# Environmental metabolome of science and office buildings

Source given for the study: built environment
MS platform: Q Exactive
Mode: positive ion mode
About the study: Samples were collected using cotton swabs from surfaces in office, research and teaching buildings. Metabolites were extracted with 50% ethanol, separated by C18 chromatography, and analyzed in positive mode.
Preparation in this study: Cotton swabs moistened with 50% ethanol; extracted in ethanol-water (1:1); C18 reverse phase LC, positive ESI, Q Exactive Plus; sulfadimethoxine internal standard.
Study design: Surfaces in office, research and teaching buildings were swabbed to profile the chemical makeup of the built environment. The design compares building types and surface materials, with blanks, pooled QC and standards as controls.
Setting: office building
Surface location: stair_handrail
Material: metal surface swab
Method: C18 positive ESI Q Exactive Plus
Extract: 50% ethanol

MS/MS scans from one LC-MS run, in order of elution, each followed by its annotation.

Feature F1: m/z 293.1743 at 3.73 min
s [>33%]: 69.0335 [C4H5O+] / 81.0699 [C6H9+] / 93.0698 [C7H9+] / 95.0854 [C7H11+] / 99.0440 [C5H7O2+] / 105.0698 [C8H9+] / 107.0854 [C8H11+] / 109.0647 [C7H9O+] / 119.0854 [C9H11+] / 121.1011 [C9H13+] / 123.0803 [C8H11O+] / 125.0596 [C7H9O2+] / 125.0960 [C8H13O+] / 135.0804 [C9H11O+] / 145.1011 [C11H13+] / 147.1166 [C11H15+] / 149.0959 [C10H13O+] / 165.1272 [C11H17O+] / 229.0744 / 229.1221 [C15H17O2+ loss of C2H8O2] / 241.1430 [C13H21O4+ loss of C4H4] / 259.1537 / 275.1643 [C17H23O3+ loss of H2O] / 293.1740 [C17H25O4+ (precursor)]
m [8-33%]: 83.0490 [C5H7O+] / 109.1011 [C8H13+] / 127.1117 [C8H15O+] / 163.1116 [C11H15O+]
Interpretation: Composition C17H25O4+; not identified further.

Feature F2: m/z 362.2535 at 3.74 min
s [>33%]: 76.0393 [C2H6NO2+] / 81.0698 [C6H9+] / 95.0854 [C7H11+] / 109.1011 [C8H13+] / 233.1899 [C16H25O+] / 243.1588 [C13H23O4+] / 251.2003 [C16H27O2+] / 308.2217 [C18H30NO3+ loss of 3 H2O] / 326.2322 [C18H32NO4+ loss of 2 H2O]
m [8-33%]: 67.0543 [C5H7+] / 69.0699 [C5H9+] / 83.0854 [C6H11+] / 93.0698 [C7H9+] / 107.0855 [C8H11+] / 111.0803 [C7H11O+] / 119.0855 [C9H11+] / 121.1011 [C9H13+] / 123.1167 [C9H15+] / 125.0959 [C8H13O+] / 133.1011 [C10H13+] / 135.1167 [C10H15+] / 149.1324 [C11H17+] / 188.1280 [C9H18NO3+] / 215.1792 [C16H23+] / 252.2034 / 269.2109 [C16H29O3+ loss of C2H7NO3] / 280.2272 [C17H30NO2+ loss of CH6O4] / 362.2512 [C18H36NO6+ (precursor)]
Interpretation: Ion C18H36NO6+, likely [M+H]+ of C18H35NO6; structure open. Likely class: Carboxylic acids and derivatives.
Possible structures for C18H35NO6 [M+H]+ (probability): O=C(O)CNC(=O)CCCCCCCC(O)C(O)CCCCCCO (in silico): 16%; other: 84%

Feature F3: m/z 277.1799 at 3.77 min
s [>33%]: 109.1011 [C8H13+] / 125.0596 [C7H9O2+] / 203.1272 / 215.1273 / 241.1416 / 259.1513 / 277.1797 [C17H25O3+ (precursor)]
m [8-33%]: 67.0543 [C5H7+] / 69.0699 [C5H9+] / 81.0698 [C6H9+] / 93.0698 [C7H9+] / 95.0854 [C7H11+] / 97.0647 [C6H9O+] / 107.0854 [C8H11+] / 109.0647 [C7H9O+] / 111.0804 [C7H11O+] / 121.1011 [C9H13+] / 125.0960 [C8H13O+] / 129.0908 [C7H13O2+] / 133.1011 [C10H13+] / 137.0960 [C9H13O+] / 139.1117 [C9H15O+] / 145.1009 [C11H13+] / 147.1167 [C11H15+] / 149.0960 [C10H13O+] / 157.1010 [C12H13+] / 159.1167 [C12H15+] / 195.1378 [C12H19O2+ loss of C5H6O]
Interpretation: Composition C17H25O3+; not identified further.

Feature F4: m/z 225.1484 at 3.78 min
s [>33%]: 99.0440 [C5H7O2+] / 149.0959 [C10H13O+ loss of C3H8O2] / 207.1377 [C13H19O2+ loss of H2O]
m [8-33%]: 71.0491 [C4H7O+] / 81.0698 [C6H9+] / 85.0648 [C5H9O+] / 93.0698 [C7H9+] / 95.0491 [C6H7O+] / 95.0854 [C7H11+] / 97.0648 [C6H9O+] / 105.0698 [C8H9+] / 107.0854 [C8H11+] / 109.0648 [C7H9O+] / 109.1011 [C8H13+] / 111.0804 [C7H11O+] / 119.0854 [C9H11+] / 121.1010 [C9H13+] / 123.0803 [C8H11O+] / 123.1168 [C9H15+] / 125.0959 [C8H13O+] / 133.1011 [C10H13+ loss of C3H8O3] / 135.0804 [C9H11O+ loss of C4H10O2] / 137.0960 [C9H13O+ loss of C4H8O2] / 147.1167 [C11H15+ loss of C2H6O3] / 161.1323 [C12H17+ loss of CH2O2 + H2O] / 165.1273 [C11H17O+ loss of C2H4O2] / 189.1272 [C13H17O+ loss of 2 H2O] / 225.1484 [C13H21O3+ (precursor)]
Interpretation: Ion C13H21O3+, likely [M+H]+ of C13H20O3; structure open.

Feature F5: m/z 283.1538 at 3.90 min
s [>33%]: 107.0490 [C7H7O+] / 135.1167 [C10H15+] / 163.1115 [C11H15O+] / 227.1274 [C12H19O4+ loss of C3H4O] / 283.1536 [C15H23O5+ (precursor)]
m [8-33%]: 67.0543 [C5H7+] / 81.0698 [C6H9+] / 85.0648 [C5H9O+] / 89.0596 [C4H9O2+] / 93.0698 [C7H9+] / 95.0491 [C6H7O+] / 95.0854 [C7H11+] / 97.0647 [C6H9O+] / 99.0440 [C5H7O2+] / 107.0854 [C8H11+] / 109.0648 [C7H9O+] / 109.1010 [C8H13+] / 119.0854 [C9H11+] / 121.1010 [C9H13+] / 137.0960 [C9H13O+] / 145.1010 [C11H13+] / 147.0803 [C10H11O+] / 181.1221 [C11H17O2+] / 189.1273 [C13H17O+ loss of C2H6O4] / 247.1328 [C15H19O3+ loss of 2 H2O] / 247.1693 / 265.1439 [C15H21O4+ loss of H2O] / 266.1755
Interpretation: Composition C15H23O5+; not identified further.

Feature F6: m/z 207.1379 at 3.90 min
s [>33%]: 69.0335 [C4H5O+] / 99.0440 [C5H7O2+] / 149.0959 [C10H13O+ loss of C3H6O] / 207.1377 [C13H19O2+ (precursor)]
m [8-33%]: 71.0491 [C4H7O+] / 81.0698 [C6H9+] / 84.9596 / 93.0698 [C7H9+] / 95.0854 [C7H11+] / 105.0698 [C8H9+] / 107.0854 [C8H11+] / 109.0647 [C7H9O+ loss of C6H10O] / 119.0854 [C9H11+ loss of C4H8O2] / 121.1010 [C9H13+ loss of C4H6O2] / 123.0803 [C8H11O+ loss of C5H8O] / 131.0854 [C10H11+ loss of C3H8O2] / 143.9966 / 145.1010 [C11H13+ loss of C2H6O2] / 147.1167 [C11H15+ loss of C2H4O2] / 161.1323 [C12H17+ loss of CH2O2] / 165.1271 [C11H17O+ loss of C2H2O] / 171.1166 [C13H15+ loss of 2 H2O] / 179.0701 / 189.1272 [C13H17O+ loss of H2O]
w [<8%]: 133.1011 [C10H13+ loss of C3H6O2] / 147.0439 / 147.0803 [C10H11O+ loss of C3H8O] / 151.0752 [C9H11O2+ loss of C4H8]
Interpretation: Composition C13H19O2+; not identified further.

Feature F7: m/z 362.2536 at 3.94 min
s [>33%]: 67.0543 [C5H7+] / 76.0393 [C2H6NO2+] / 81.0698 [C6H9+] / 93.0698 [C7H9+] / 95.0855 [C7H11+] / 107.0855 [C8H11+] / 109.1011 [C8H13+] / 121.1011 [C9H13+] / 125.0960 [C8H13O+] / 147.1167 [C11H15+] / 167.0701 [C9H11O3+] / 251.2002 [C16H27O2+] / 303.1922 / 326.2322 [C18H32NO4+ loss of 2 H2O] / 327.1799
m [8-33%]: 85.0647 [C5H9O+] / 97.0647 [C6H9O+] / 99.0441 [C5H7O2+] / 105.0698 [C8H9+] / 109.0648 [C7H9O+] / 111.0803 [C7H11O+] / 123.0804 [C8H11O+] / 133.1011 [C10H13+] / 135.1167 [C10H15+] / 149.0960 [C10H13O+] / 233.1900 [C16H25O+] / 308.2217 [C18H30NO3+ loss of 3 H2O] / 309.1700
Interpretation: Ion C18H36NO6+, likely [M+H]+ of C18H35NO6; structure open.
Possible structures for C18H35NO6 [M+H]+ (probability): O=C(O)CNC(=O)CCCCCCCC(O)C(O)CCCCCCO (in silico): 16%; other: 84%

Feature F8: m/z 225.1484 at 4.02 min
s [>33%]: 99.0440 [C5H7O2+] / 149.0959 [C10H13O+ loss of C3H8O2] / 189.1272 [C13H17O+ loss of 2 H2O] / 207.1376 [C13H19O2+ loss of H2O]
m [8-33%]: 71.0491 [C4H7O+] / 81.0698 [C6H9+] / 85.0647 [C5H9O+] / 93.0698 [C7H9+] / 95.0490 [C6H7O+] / 95.0854 [C7H11+] / 97.0647 [C6H9O+] / 99.0803 [C6H11O+] / 105.0698 [C8H9+] / 107.0854 [C8H11+] / 109.0647 [C7H9O+] / 109.1011 [C8H13+] / 111.0804 [C7H11O+] / 119.0854 [C9H11+] / 121.1010 [C9H13+] / 123.0803 [C8H11O+] / 125.0959 [C8H13O+] / 127.0752 [C7H11O2+ loss of C6H10O] / 135.0804 [C9H11O+ loss of C4H10O2] / 137.0959 [C9H13O+ loss of C4H8O2] / 147.1167 [C11H15+ loss of C2H6O3] / 161.1321 [C12H17+ loss of CH2O2 + H2O] / 165.1272 [C11H17O+ loss of C2H4O2] / 225.1483 [C13H21O3+ (precursor)]
Interpretation: Ion C13H21O3+, likely [M+H]+ of C13H20O3; structure open.

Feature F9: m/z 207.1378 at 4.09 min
s [>33%]: 99.0440 [C5H7O2+] / 149.0959 [C10H13O+ loss of C3H6O] / 207.1377 [C13H19O2+ (precursor)]
m [8-33%]: 71.0491 [C4H7O+] / 84.9596 / 93.0698 [C7H9+] / 95.0491 [C6H7O+] / 105.0698 [C8H9+] / 107.0854 [C8H11+] / 109.0647 [C7H9O+ loss of C6H10O] / 119.0491 [C8H7O+ loss of C5H12O] / 119.0854 [C9H11+ loss of C4H8O2] / 131.0854 [C10H11+ loss of C3H8O2] / 143.9967 / 147.0439 / 147.1167 [C11H15+ loss of C2H4O2] / 151.0751 [C9H11O2+ loss of C4H8] / 161.1323 [C12H17+ loss of CH2O2] / 164.0466 / 171.1165 [C13H15+ loss of 2 H2O] / 179.0701 / 189.1273 [C13H17O+ loss of H2O]
w [<8%]: 81.0698 [C6H9+] / 91.0541 [C7H7+] / 121.1010 [C9H13+ loss of C4H6O2] / 123.0803 [C8H11O+ loss of C5H8O] / 133.1010 [C10H13+ loss of C3H6O2] / 147.0802 [C10H11O+ loss of C3H8O]
Interpretation: Composition C13H19O2+; not identified further.

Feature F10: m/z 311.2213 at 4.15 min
s [>33%]: 71.0491 [C4H7O+] / 85.0647 [C5H9O+] / 93.0698 [C7H9+] / 95.0854 [C7H11+] / 99.0803 [C6H11O+] / 105.0698 [C8H9+] / 107.0854 [C8H11+] / 109.1011 [C8H13+] / 123.0803 [C8H11O+] / 125.0960 [C8H13O+] / 127.1116 [C8H15O+] / 133.1010 [C10H13+] / 147.1167 [C11H15+] / 155.1064 [C9H15O2+] / 165.1272 [C11H17O+] / 175.1480 [C13H19+] / 189.1272 / 193.1586 [C13H21O+] / 211.1689 [C13H23O2+] / 275.2004 [C18H27O2+ loss of 2 H2O] / 293.2111 [C18H29O3+ loss of H2O]
m [8-33%]: 81.0698 [C6H9+] / 99.0440 [C5H7O2+] / 119.0854 [C9H11+] / 121.1011 [C9H13+] / 127.0752 [C7H11O2+] / 135.1167 [C10H15+] / 149.0959 [C10H13O+]
Interpretation: Composition C18H31O4+; not identified further.

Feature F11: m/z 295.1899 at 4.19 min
s [>33%]: 209.1171 [C12H17O3+ loss of C5H10O]
m [8-33%]: 69.0335 [C4H5O+] / 71.0491 [C4H7O+] / 81.0698 [C6H9+] / 93.0698 [C7H9+] / 95.0854 [C7H11+] / 97.0647 [C6H9O+] / 105.0699 [C8H9+] / 107.0855 [C8H11+] / 109.0647 [C7H9O+] / 109.1011 [C8H13+] / 111.0440 [C6H7O2+] / 111.0803 [C7H11O+] / 119.0854 [C9H11+] / 121.0647 [C8H9O+] / 121.1011 [C9H13+] / 123.0803 [C8H11O+] / 125.0596 [C7H9O2+] / 127.1116 [C8H15O+] / 135.1168 [C10H15+] / 149.0960 [C10H13O+] / 155.1065 [C9H15O2+] / 163.1116 [C11H15O+] / 181.1220 [C11H17O2+] / 191.1065 [C12H15O2+] / 259.1690 [C17H23O2+ loss of 2 H2O] / 277.1799 [C17H25O3+ loss of H2O] / 295.1903 [C17H27O4+ (precursor)]
Interpretation: Ion C17H27O4+, likely [M+H]+ of C17H26O4; structure open.

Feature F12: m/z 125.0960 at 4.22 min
s [>33%]: 83.0491 [C5H7O+ loss of C3H6] / 107.0854 [C8H11+ loss of H2O] / 125.0961 [C8H13O+ (precursor)]
m [8-33%]: 55.0545 [C4H7+ loss of C4H6O] / 69.0335 [C4H5O+ loss of C4H8] / 79.0542 [C6H7+ loss of C2H6O] / 81.0699 [C6H9+ loss of C2H4O] / 97.0647 [C6H9O+ loss of C2H4]
w [<8%]: 55.0182 [C3H3O+ loss of C5H10] / 67.0543 [C5H7+ loss of C3H6O] / 69.0699 [C5H9+ loss of C3H4O] / 80.0495 / 82.0651 / 83.0854 [C6H11+ loss of C2H2O] / 84.0443 / 84.9597 / 91.0542 [C7H7+ loss of CH6O] / 97.0282 / 97.1011 [C7H13+ loss of CO] / 98.0601 / 105.0697 / 108.0442 / 108.0886 / 109.0651 [C7H9O+ loss of CH4]
Interpretation: Composition C8H13O+; not identified further.
